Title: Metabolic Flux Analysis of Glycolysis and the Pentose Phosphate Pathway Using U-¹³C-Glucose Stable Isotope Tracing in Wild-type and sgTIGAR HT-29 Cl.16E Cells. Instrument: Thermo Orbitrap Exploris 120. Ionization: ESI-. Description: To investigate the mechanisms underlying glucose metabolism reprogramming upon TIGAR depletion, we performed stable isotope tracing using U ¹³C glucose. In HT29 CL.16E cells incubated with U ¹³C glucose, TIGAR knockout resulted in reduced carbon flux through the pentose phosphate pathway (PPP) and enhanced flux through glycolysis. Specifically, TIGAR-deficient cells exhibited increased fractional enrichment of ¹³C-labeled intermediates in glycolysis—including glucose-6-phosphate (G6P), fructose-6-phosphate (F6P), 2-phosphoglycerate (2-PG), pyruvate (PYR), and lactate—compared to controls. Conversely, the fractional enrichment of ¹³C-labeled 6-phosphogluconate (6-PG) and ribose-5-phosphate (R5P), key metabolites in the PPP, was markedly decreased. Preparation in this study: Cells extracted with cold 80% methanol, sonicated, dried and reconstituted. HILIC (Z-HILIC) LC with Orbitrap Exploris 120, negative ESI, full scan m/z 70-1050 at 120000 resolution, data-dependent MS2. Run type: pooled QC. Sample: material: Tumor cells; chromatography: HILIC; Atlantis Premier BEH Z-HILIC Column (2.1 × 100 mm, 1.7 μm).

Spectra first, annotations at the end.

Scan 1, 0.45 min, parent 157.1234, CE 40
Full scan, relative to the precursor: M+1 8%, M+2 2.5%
(59.014 10.0) = C2H3O2- (C7H14 lost)
(112.923 9.0)
(157.123 100.0) = C9H17O2- precursor
Scan 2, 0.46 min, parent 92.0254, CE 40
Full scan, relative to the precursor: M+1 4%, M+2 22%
(65.015 73.6) = C3HN2- (HCN lost)
(66.010 16.7)
(67.924 7.1)
(68.069 7.0)
(92.025 100.0) = C4H2N3- precursor
Scan 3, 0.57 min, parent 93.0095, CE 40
(64.007 8.6)
(65.015 100.0) = C3HN2- (CO lost)
(65.999 6.7) = C3NO- (HCN lost)
(66.010 44.7)
Scan 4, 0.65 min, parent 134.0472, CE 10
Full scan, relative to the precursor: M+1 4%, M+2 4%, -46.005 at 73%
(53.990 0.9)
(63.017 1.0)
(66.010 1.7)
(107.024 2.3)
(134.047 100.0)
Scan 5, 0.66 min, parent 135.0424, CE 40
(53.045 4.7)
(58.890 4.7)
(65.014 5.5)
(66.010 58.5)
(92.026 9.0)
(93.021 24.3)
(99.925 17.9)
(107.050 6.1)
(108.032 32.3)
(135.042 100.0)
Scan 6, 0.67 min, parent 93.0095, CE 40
(64.007 7.3)
(65.015 100.0) = C3HN2- (CO lost)
(65.998 7.1) = C3NO- (HCN lost)
(66.010 38.6)
Scan 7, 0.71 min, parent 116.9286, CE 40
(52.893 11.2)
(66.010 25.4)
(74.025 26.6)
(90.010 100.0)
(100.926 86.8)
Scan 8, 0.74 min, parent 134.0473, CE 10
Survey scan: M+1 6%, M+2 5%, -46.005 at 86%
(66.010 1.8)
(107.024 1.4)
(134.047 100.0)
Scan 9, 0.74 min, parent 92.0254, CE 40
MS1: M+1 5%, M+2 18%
(54.058 5.7)
(65.015 65.8) = C3HN2- (HCN lost)
(66.010 23.1)
(92.025 100.0) = C4H2N3- precursor
Scan 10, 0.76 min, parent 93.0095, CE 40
(51.930 4.9)
(64.007 8.3)
(65.015 100.0) = C3HN2- (CO lost)
(66.010 40.8)
Scan 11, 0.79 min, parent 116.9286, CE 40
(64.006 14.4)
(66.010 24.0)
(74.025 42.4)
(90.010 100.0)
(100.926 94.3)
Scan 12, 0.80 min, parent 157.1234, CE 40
(59.014 29.9) = C2H3O2- (C7H14 lost)
(112.923 21.9)
(113.098 9.6) = C7H13O- (C2H4O lost)
(114.934 10.9)
(157.123 100.0) = C9H17O2- precursor

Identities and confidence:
1 (157.1234): C9H17O2-; most likely C9H18O2 as [M-H]-. No structure assigned.
Possible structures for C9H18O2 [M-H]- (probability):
3-ethyl-3,4-dimethylpentanoic acid, CCC(C)(CC(=O)O)C(C)C (4%)
3,5,5-trimethyl-hexanoic acid, CC(CC(=O)O)CC(C)(C)C (4%)
Heptyl acetate, CCCCCCCOC(C)=O (4%)
something else (88%)
2 (92.0254): C4H2N3-; most likely C4H3N3 as [M-H]-. No structure assigned.
3 (93.0095): C4HN2O-; most likely C4H2N2O as [M-H]-. No structure assigned.
Possible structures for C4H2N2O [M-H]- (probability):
2-(hydroxymethylidene)propanedinitrile, N#CC(C#N)=CO (23%)
something else (77%)
4 (134.0472): Ion formula C5H4N5-; adduct and structure open.
5 (135.0424): C4H3N6-; most likely C4H4N6 as [M-H]-. No structure assigned.
6 (93.0095): C4HN2O-; most likely C4H2N2O as [M-H]-. No structure assigned.
Possible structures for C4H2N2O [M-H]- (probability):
2-(hydroxymethylidene)propanedinitrile, N#CC(C#N)=CO (23%)
something else (77%)
7 (116.9286): Not annotated.
8 (134.0473): Ion formula C5H4N5-; adduct and structure open.
9 (92.0254): C4H2N3-; most likely C4H3N3 as [M-H]-. No structure assigned.
10 (93.0095): C4HN2O-; most likely C4H2N2O as [M-H]-. No structure assigned.
Possible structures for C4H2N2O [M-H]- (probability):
2-(hydroxymethylidene)propanedinitrile, N#CC(C#N)=CO (23%)
something else (77%)
11 (116.9286): Unknown.
12 (157.1234): C9H17O2-; most likely C9H18O2 as [M-H]-. No structure assigned.
Possible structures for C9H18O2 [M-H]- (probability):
3-ethyl-3,4-dimethylpentanoic acid, CCC(C)(CC(=O)O)C(C)C (4%)
3,5,5-trimethyl-hexanoic acid, CC(CC(=O)O)CC(C)(C)C (4%)
Heptyl acetate, CCCCCCCOC(C)=O (4%)
something else (88%)
